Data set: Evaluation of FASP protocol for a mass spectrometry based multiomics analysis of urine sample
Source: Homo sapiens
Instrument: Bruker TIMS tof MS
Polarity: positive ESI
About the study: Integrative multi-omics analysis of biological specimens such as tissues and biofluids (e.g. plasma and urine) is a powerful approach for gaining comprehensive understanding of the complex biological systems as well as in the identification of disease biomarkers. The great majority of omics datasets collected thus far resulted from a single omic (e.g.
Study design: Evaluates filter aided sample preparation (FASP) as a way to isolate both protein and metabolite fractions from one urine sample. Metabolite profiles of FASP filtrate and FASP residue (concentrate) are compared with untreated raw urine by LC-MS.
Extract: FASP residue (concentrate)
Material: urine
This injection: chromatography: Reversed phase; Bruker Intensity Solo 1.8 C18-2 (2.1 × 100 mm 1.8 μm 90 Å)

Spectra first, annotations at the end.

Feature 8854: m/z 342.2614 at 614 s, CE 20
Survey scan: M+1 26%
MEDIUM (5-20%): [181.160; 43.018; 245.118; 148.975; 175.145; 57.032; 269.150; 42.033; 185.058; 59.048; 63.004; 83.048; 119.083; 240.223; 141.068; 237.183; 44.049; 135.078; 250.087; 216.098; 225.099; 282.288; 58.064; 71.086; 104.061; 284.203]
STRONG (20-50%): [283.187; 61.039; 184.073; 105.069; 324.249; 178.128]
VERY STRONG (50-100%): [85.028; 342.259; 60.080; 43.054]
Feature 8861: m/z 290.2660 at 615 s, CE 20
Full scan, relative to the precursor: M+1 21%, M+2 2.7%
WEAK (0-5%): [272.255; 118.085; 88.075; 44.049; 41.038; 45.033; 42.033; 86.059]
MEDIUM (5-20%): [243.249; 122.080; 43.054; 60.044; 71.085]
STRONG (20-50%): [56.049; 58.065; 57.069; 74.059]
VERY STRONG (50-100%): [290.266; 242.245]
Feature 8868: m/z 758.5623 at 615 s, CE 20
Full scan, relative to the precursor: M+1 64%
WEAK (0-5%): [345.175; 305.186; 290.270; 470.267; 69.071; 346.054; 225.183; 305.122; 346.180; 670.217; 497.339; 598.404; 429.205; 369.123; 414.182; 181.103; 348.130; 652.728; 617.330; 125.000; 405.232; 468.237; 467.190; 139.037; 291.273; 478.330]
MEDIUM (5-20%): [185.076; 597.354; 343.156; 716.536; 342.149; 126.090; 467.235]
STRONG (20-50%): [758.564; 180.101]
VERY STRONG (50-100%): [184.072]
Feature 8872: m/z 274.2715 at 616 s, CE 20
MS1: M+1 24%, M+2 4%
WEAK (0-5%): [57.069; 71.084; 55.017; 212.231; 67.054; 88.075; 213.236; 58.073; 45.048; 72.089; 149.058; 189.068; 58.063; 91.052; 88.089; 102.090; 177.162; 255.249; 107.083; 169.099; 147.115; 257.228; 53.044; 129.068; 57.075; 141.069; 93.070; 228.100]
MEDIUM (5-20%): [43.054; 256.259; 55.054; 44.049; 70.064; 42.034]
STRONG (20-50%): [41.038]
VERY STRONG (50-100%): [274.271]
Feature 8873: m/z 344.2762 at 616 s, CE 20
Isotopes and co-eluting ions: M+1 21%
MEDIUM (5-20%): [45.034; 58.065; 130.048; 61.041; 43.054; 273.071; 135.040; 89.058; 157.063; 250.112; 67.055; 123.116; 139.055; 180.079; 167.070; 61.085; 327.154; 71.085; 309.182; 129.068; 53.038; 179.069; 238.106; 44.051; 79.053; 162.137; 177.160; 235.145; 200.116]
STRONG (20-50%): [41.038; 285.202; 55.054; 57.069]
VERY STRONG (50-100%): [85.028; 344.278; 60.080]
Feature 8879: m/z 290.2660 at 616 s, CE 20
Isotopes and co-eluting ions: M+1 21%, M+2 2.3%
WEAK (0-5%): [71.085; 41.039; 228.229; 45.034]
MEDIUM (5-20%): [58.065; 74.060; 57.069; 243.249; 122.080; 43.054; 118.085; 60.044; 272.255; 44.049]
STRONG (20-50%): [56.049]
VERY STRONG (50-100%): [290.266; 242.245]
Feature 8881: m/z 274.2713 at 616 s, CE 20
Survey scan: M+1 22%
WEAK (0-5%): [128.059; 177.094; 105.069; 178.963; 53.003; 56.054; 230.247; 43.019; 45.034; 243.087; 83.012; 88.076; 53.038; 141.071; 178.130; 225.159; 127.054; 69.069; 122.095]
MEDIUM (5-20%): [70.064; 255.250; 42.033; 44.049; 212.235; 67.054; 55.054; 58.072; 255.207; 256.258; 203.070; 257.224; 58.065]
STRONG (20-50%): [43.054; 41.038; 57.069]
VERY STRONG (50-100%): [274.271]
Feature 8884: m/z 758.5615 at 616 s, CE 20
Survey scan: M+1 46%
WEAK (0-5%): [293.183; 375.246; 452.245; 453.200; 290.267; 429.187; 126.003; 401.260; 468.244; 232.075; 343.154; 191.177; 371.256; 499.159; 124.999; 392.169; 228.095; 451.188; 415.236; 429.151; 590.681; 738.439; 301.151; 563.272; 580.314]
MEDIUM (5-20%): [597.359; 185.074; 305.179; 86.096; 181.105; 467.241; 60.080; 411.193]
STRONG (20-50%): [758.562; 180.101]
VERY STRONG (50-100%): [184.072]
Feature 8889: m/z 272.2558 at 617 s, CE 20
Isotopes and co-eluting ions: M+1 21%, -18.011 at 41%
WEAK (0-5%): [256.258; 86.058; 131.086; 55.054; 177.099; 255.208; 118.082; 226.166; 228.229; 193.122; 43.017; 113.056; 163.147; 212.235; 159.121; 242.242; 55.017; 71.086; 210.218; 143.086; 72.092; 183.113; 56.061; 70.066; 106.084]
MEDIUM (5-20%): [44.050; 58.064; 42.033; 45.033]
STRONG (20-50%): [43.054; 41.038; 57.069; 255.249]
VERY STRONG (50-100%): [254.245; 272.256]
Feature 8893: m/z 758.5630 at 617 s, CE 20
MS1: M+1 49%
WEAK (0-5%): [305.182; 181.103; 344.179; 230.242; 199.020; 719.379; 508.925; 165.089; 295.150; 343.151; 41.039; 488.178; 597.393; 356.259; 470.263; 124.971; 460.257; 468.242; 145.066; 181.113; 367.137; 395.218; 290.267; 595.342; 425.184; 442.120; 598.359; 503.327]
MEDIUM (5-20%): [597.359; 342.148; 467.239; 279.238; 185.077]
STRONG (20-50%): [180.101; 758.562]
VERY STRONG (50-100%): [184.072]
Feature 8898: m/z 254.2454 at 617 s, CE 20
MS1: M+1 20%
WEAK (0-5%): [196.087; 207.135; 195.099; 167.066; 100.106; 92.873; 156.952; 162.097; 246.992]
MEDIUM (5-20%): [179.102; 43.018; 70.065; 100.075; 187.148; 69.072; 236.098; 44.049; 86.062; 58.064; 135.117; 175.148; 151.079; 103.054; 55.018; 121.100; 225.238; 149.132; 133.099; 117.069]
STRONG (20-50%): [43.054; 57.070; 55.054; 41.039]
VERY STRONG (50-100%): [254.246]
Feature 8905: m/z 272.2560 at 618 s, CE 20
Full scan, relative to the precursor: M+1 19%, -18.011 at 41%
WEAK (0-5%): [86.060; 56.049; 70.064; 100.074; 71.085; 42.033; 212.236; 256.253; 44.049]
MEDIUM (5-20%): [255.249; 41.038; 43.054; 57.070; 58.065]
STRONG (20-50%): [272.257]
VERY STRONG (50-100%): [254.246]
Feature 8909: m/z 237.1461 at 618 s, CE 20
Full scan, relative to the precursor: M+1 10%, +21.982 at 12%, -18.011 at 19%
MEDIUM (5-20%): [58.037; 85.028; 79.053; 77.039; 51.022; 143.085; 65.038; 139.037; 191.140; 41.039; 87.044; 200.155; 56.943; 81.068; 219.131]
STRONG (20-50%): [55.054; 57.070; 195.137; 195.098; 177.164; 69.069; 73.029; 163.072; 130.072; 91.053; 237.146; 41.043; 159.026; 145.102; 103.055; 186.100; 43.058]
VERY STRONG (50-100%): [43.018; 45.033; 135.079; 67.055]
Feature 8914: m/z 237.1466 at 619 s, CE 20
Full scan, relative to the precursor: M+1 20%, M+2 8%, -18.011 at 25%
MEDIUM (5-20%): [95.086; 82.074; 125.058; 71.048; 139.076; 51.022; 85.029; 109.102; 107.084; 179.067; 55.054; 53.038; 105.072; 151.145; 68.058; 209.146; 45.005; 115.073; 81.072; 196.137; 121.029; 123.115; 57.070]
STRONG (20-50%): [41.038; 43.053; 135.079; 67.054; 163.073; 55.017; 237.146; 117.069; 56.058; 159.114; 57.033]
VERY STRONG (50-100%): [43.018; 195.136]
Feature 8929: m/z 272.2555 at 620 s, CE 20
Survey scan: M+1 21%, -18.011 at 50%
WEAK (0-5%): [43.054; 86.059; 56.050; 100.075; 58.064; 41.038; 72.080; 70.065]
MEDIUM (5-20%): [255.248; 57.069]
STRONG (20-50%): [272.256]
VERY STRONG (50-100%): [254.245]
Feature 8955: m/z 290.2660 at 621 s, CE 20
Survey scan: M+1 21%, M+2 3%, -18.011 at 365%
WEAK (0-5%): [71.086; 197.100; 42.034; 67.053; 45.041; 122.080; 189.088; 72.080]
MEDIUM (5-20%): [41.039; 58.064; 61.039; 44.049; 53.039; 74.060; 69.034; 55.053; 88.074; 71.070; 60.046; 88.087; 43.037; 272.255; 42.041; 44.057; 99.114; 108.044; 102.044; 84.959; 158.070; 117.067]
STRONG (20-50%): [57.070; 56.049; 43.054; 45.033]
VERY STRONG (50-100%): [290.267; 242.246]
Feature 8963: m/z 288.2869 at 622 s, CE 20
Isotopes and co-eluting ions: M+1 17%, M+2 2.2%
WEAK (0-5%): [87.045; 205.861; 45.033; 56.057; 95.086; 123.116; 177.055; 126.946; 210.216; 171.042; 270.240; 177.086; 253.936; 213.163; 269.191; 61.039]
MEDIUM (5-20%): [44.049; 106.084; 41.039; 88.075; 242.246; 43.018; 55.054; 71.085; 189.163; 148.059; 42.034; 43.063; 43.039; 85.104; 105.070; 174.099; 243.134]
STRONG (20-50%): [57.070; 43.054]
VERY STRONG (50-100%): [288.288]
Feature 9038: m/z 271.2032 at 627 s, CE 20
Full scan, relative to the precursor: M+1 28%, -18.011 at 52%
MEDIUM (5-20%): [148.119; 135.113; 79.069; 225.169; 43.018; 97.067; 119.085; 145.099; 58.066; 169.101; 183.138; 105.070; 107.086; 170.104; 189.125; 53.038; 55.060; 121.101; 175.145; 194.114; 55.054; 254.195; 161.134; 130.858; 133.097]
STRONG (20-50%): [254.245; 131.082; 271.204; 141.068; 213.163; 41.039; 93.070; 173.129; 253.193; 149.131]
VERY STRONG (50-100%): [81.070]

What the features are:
8854 (342.2614): Level 3: CAR 12:1 | C19H35NO4 | [M+H]+. The chain is known only by its carbons and double bonds.
Fragment ions: 342.259 = C19H36NO4+ (precursor) | 237.183 = C15H25O2+ | 184.073 = C9H12O4+• | 105.069 = C8H9+ | 104.061 = C8H8+• | 85.028 = C4H5O2+ | 83.048 = C5H7O+ | 60.080 = C3H10N+ | 59.048 = C3H7O+ | 57.032 = C3H5O+ | 44.049 = C2H6N+ | 43.054 = C3H7+ | 43.018 = C2H3O+ | 42.033 = C2H4N+
8861 (290.2660): Composition C16H36NO3+; not identified further. Likely class: Organonitrogen compounds. (p = 0.99).
Fragment ions: 290.266 = C16H36NO3+ (precursor) | 242.245 = C15H32NO+ | 122.080 = C4H12NO3+ | 118.085 = C5H12NO2+ | 88.075 = C4H10NO+ | 74.059 = C3H8NO+ | 71.085 = C5H11+ | 60.044 = C2H6NO+ | 58.065 = C3H8N+ | 57.069 = C4H9+ | 56.049 = C3H6N+ | 43.054 = C3H7+
8868 (758.5623): Fragments are those of a phosphatidylcholine. Mass fits PC 34:2, C42H80NO8P, as [M+H]+. Only the total of carbons and double bonds is known.
Fragment ions: 758.564 = C42H81NO8P+ (precursor) | 305.186 = C15H30O4P+ | 184.072 = C5H15NO4P+ | 180.101 = C10H14NO2+ | 126.090 = C7H12NO+
8872 (274.2715): Composition C16H36NO2+; not identified further. May be an in-source fragment. (p = 0.99).
Fragment ions: 274.271 = C16H36NO2+ (precursor) | 102.090 = C5H12NO+ | 93.070 = C7H9+ | 88.075 = C4H10NO+ | 71.084 = C5H11+ | 70.064 = C4H8N+ | 67.054 = C5H7+ | 57.069 = C4H9+ | 55.054 = C4H7+ | 55.017 = C3H3O+ | 44.049 = C2H6N+ | 43.054 = C3H7+ | 42.034 = C2H4N+ | 41.038 = C3H5+
8873 (344.2762): Composition C19H38NO4+; not identified further. Likely class: Fatty Acyls. (p = 1.00).
Fragment ions: 344.278 = C19H38NO4+ (precursor) | 167.070 = C9H11O3+ | 130.048 = C5H8NO3+ | 123.116 = C9H15+ | 85.028 = C4H5O2+ | 79.053 = C6H7+ | 71.085 = C5H11+ | 60.080 = C3H10N+ | 58.065 = C3H8N+ | 57.069 = C4H9+ | 55.054 = C4H7+ | 53.038 = C4H5+ | 45.034 = C2H5O+ | 43.054 = C3H7+ | 41.038 = C3H5+
8879 (290.2660): Composition C16H36NO3+; not identified further. Likely class: Organonitrogen compounds.
Fragment ions: 290.266 = C16H36NO3+ (precursor) | 242.245 = C15H32NO+ | 122.080 = C4H12NO3+ | 118.085 = C5H12NO2+ | 74.060 = C3H8NO+ | 71.085 = C5H11+ | 60.044 = C2H6NO+ | 58.065 = C3H8N+ | 57.069 = C4H9+ | 56.049 = C3H6N+ | 44.049 = C2H6N+ | 43.054 = C3H7+
8881 (274.2713): Composition C16H36NO2+; not identified further. May be an in-source fragment. (p = 0.99).
Fragment ions: 274.271 = C16H36NO2+ (precursor) | 230.247 = C14H32NO+ | 212.235 = C14H30N+ | 70.064 = C4H8N+ | 69.069 = C5H9+ | 67.054 = C5H7+ | 58.065 = C3H8N+ | 57.069 = C4H9+ | 55.054 = C4H7+ | 53.038 = C4H5+ | 45.034 = C2H5O+ | 44.049 = C2H6N+ | 43.054 = C3H7+ | 42.033 = C2H4N+ | 41.038 = C3H5+
8884 (758.5615): phosphatidylcholine; PC 34:2; C42H80NO8P; [M+H]+. Only the total of carbons and double bonds is known.
Fragment ions: 758.562 = C42H81NO8P+ (precursor) | 184.072 = C5H15NO4P+ | 180.101 = C10H14NO2+ | 86.096 = C5H12N+ | 60.080 = C3H10N+
8889 (272.2558): Ion formula probably C16H34NO2+.
Fragment ions: 272.256 = C16H34NO2+ (precursor) | 254.245 = C16H32NO+ | 58.064 = C3H8N+ | 57.069 = C4H9+ | 45.033 = C2H5O+ | 44.050 = C2H6N+ | 43.054 = C3H7+ | 42.033 = C2H4N+ | 41.038 = C3H5+
8893 (758.5630): phosphatidylcholine; PC 34:2; C42H80NO8P; [M+H]+.
Fragment ions: 758.562 = C42H81NO8P+ (precursor) | 184.072 = C5H15NO4P+ | 180.101 = C10H14NO2+
8898 (254.2454): Composition C16H32NO+; not identified further. (p = 0.99).
Fragment ions: 254.246 = C16H32NO+ (precursor) | 135.117 = C10H15+ | 121.100 = C9H13+ | 100.075 = C5H10NO+ | 70.065 = C4H8N+ | 57.070 = C4H9+ | 55.054 = C4H7+ | 55.018 = C3H3O+ | 44.049 = C2H6N+ | 43.054 = C3H7+ | 43.018 = C2H3O+ | 41.039 = C3H5+
8905 (272.2560): Composition C16H34NO2+; not identified further.
Fragment ions: 272.257 = C16H34NO2+ (precursor) | 254.246 = C16H32NO+ | 86.060 = C4H8NO+ | 58.065 = C3H8N+ | 57.070 = C4H9+ | 43.054 = C3H7+ | 41.038 = C3H5+
8909 (237.1461): Composition C14H21O3+; not identified further. (p = 0.96).
Fragment ions: 237.146 = C14H21O3+ (precursor) | 195.137 = C12H19O2+ | 143.085 = C11H11+ | 135.079 = C9H11O+ | 91.053 = C7H7+ | 87.044 = C4H7O2+ | 85.028 = C4H5O2+ | 77.039 = C6H5+ | 73.029 = C3H5O2+ | 69.069 = C5H9+ | 65.038 = C5H5+ | 57.070 = C4H9+ | 55.054 = C4H7+ | 51.022 = C4H3+ | 45.033 = C2H5O+ | 43.018 = C2H3O+ | 41.039 = C3H5+
8914 (237.1466): Composition C14H21O3+; not identified further.
Fragment ions: 237.146 = C14H21O3+ (precursor) | 195.136 = C12H19O2+ | 135.079 = C9H11O+ | 125.058 = C7H9O2+ | 117.069 = C9H9+ | 107.084 = C8H11+ | 95.086 = C7H11+ | 67.054 = C5H7+ | 57.070 = C4H9+ | 57.033 = C3H5O+ | 55.054 = C4H7+ | 55.017 = C3H3O+ | 53.038 = C4H5+ | 51.022 = C4H3+ | 43.053 = C3H7+ | 43.018 = C2H3O+ | 41.038 = C3H5+
8929 (272.2555): Composition C16H34NO2+; not identified further. (p = 1.00).
Fragment ions: 272.256 = C16H34NO2+ (precursor) | 254.245 = C16H32NO+ | 57.069 = C4H9+ | 43.054 = C3H7+
8955 (290.2660): Composition C16H36NO3+; not identified further. Likely class: Organonitrogen compounds.
Fragment ions: 290.267 = C16H36NO3+ (precursor) | 242.246 = C15H32NO+ | 122.080 = C4H12NO3+ | 88.074 = C4H10NO+ | 74.060 = C3H8NO+ | 72.080 = C4H10N+ | 69.034 = C4H5O+ | 67.053 = C5H7+ | 58.064 = C3H8N+ | 57.070 = C4H9+ | 56.049 = C3H6N+ | 55.053 = C4H7+ | 53.039 = C4H5+ | 45.033 = C2H5O+ | 44.049 = C2H6N+ | 43.054 = C3H7+ | 42.034 = C2H4N+ | 41.039 = C3H5+
Possible structures for C16H35NO3 [M+H]+ (probability): 0.51 N,N-bis(2-hydroxyethyl)dodecan-1-amine oxide, CCCCCCCCCCCC[N+]([O-])(CCO)CCO | 0.49 other
8963 (288.2869): Composition C17H38NO2+; not identified further.
Fragment ions: 288.288 = C17H38NO2+ (precursor) | 242.246 = C15H32NO+ | 123.116 = C9H15+ | 95.086 = C7H11+ | 88.075 = C4H10NO+ | 71.085 = C5H11+ | 57.070 = C4H9+ | 55.054 = C4H7+ | 45.033 = C2H5O+ | 44.049 = C2H6N+ | 43.054 = C3H7+ | 43.018 = C2H3O+ | 42.034 = C2H4N+ | 41.039 = C3H5+
Possible structures for C17H34O2 [M+NH4]+ (probability): 0.24 Methyl hexadecanoate, CCCCCCCCCCCCCCCC(=O)OC | 0.19 FA 17:0, CCCCCCCCCCCCCCCCC(=O)O | 0.57 other
9038 (271.2032): Composition C19H27O+; not identified further. (p = 0.93).
Fragment ions: 271.204 = C19H27O+ (precursor) | 253.193 = C19H25+ | 213.163 = C16H21+ | 189.125 = C13H17O+ | 169.101 = C13H13+ | 149.131 = C11H17+ | 145.099 = C11H13+ | 141.068 = C11H9+ | 121.101 = C9H13+ | 119.085 = C9H11+ | 107.086 = C8H11+ | 81.070 = C6H9+ | 55.054 = C4H7+ | 53.038 = C4H5+ | 43.018 = C2H3O+ | 41.039 = C3H5+
Possible structures for C19H26O [M+H]+ (probability): 0.13 CC1=CC2=CCC3C(CCC4(C)C(=O)CCC34)C2CC1 | 0.09 Androsta-3,5-dien-17-one, CC12CCC3C(CC=C4C=CCCC43C)C1CCC2=O | 0.05 CC12CCC3C(CCC4=CC=CCC43C)C1CCC2=O | 0.73 other
